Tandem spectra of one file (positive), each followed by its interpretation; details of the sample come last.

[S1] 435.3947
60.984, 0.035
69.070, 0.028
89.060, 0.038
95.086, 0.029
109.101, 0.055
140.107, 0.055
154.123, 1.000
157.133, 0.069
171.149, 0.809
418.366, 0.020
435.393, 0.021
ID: The ion is C27H51N2O2+. Estimated probability 1.00. Retention time: 458 s.
Fragment ions: 435.393 C27H51N2O2+ precursor; 171.149 C9H19N2O+; 157.133 C8H17N2O+; 154.123 C9H16NO+; 140.107 C8H14NO+; 109.101 C8H13+

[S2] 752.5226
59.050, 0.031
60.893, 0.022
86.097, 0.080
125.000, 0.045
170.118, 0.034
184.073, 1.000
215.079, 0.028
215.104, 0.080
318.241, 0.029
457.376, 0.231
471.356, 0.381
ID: C42H75NO8P+; most likely C42H74NO8P as [M+H]+. No structure assigned. Likely class: Glycerophospholipids. Estimated probability 0.92. Retention time: 465 s.
Fragment ions: 215.104 C7H20O5P+; 184.073 C5H15NO4P+; 125.000 C2H6O4P+; 86.097 C5H12N+

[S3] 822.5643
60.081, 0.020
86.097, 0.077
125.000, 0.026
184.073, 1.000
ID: C46H81NO9P+; most likely C46H80NO9P as [M+H]+. No structure assigned. Likely class: Glycerophospholipids. Estimated probability 0.90. Retention time: 454 s.
Fragment ions: 184.073 C5H15NO4P+; 86.097 C5H12N+

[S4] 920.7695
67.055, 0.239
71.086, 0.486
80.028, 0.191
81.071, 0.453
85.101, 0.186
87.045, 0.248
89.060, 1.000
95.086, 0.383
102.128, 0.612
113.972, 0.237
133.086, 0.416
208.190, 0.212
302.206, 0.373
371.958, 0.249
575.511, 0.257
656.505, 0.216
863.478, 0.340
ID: The ion is C57H103NNaO6+. Another ion of the same compound would help confirm this. Estimated probability 0.93. Retention time: 454 s.
Fragment ions: 656.505 C41H68O6+•; 102.128 C6H16N+; 95.086 C7H11+; 87.045 C4H7O2+; 85.101 C6H13+; 81.071 C6H9+; 71.086 C5H11+; 67.055 C5H7+

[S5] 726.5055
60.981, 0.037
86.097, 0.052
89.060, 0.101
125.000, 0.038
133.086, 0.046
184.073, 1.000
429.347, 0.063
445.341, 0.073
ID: Fragments are those of a phosphatidylcholine. Mass fits PC 32:4, C40H72NO8P, as [M+H]+. Retention time: 469 s.
Fragment ions: 184.073 C5H15NO4P+; 86.097 C5H12N+

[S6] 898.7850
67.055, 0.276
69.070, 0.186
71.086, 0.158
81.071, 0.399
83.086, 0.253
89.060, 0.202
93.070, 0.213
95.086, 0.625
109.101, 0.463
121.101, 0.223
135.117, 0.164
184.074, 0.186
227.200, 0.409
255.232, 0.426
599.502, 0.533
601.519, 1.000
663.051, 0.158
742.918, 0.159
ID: [M+NH4]+ of TG 54:5, C57H100O6 (rule-based lipid annotation). Sum composition; the individual chains are not resolved. Retention time: 458 s.
Fragment ions: 601.519 C39H69O4+; 255.232 C16H31O2+; 135.117 C10H15+; 121.101 C9H13+; 109.101 C8H13+; 95.086 C7H11+; 93.070 C7H9+; 83.086 C6H11+; 81.071 C6H9+; 71.086 C5H11+; 69.070 C5H9+; 67.055 C5H7+

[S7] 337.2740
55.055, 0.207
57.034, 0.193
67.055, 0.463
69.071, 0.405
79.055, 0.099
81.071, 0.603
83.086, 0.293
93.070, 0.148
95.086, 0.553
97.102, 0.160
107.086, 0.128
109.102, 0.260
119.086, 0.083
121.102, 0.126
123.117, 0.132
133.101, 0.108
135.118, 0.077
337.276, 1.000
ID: The ion is C21H37O3+. Estimated probability 1.00. Retention time: 453 s.
Fragment ions: 337.276 C21H37O3+ precursor; 135.118 C10H15+; 133.101 C10H13+; 123.117 C9H15+; 121.102 C9H13+; 119.086 C9H11+; 109.102 C8H13+; 107.086 C8H11+; 97.102 C7H13+; 95.086 C7H11+; 93.070 C7H9+; 83.086 C6H11+; 81.071 C6H9+; 79.055 C6H7+; 69.071 C5H9+; 67.055 C5H7+; 57.034 C3H5O+; 55.055 C4H7+

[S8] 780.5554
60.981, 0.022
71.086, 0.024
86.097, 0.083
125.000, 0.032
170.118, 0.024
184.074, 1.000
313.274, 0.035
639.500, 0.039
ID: C44H79NO8P+; most likely C44H78NO8P as [M+H]+. No structure assigned. Likely class: Glycerophospholipids. Estimated probability 0.97. Retention time: 467 s.
Fragment ions: 184.074 C5H15NO4P+; 86.097 C5H12N+

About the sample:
Organism: Mus musculus
Instrument: Thermo Q Exactive HF-X Orbitrap
Study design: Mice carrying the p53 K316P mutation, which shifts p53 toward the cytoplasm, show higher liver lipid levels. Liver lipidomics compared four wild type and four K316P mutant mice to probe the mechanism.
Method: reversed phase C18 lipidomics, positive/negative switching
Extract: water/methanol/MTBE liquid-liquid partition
Genotype: wild type
Strain: C57BL/6J
Material: liver
Dataset: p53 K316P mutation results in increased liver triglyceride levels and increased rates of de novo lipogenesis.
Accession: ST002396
